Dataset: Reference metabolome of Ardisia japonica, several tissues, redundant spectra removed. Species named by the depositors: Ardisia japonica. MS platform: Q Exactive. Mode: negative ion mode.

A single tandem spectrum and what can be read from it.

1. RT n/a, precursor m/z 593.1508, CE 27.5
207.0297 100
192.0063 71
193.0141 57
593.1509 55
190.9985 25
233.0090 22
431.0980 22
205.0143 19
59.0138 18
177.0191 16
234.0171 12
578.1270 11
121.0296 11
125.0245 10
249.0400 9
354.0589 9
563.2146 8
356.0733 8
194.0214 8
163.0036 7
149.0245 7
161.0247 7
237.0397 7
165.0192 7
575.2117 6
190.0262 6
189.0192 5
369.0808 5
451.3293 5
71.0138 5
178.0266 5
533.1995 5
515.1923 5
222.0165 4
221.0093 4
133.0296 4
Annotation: Ion C27H29O15-, likely [M-H]- of C27H30O15; structure open.
Fragment ions: 59.0138 C2H3O2-; 71.0138 C3H3O2-; 121.0296 C7H5O2-; 125.0245 C6H5O3-; 133.0296 C8H5O2-; 149.0245 C8H5O3-; 161.0247 C9H5O3-; 165.0192 C8H5O4-; 177.0191 C9H5O4-; 193.0141 C9H5O5-; 207.0297 C10H7O5-; 234.0171 C11H6O6-•; 237.0397 C11H9O6-; 249.0400 C12H9O6-; 431.0980 C21H19O10- (C6H10O5 lost); 578.1270 C26H26O15-•; 593.1509 C27H29O15- precursor
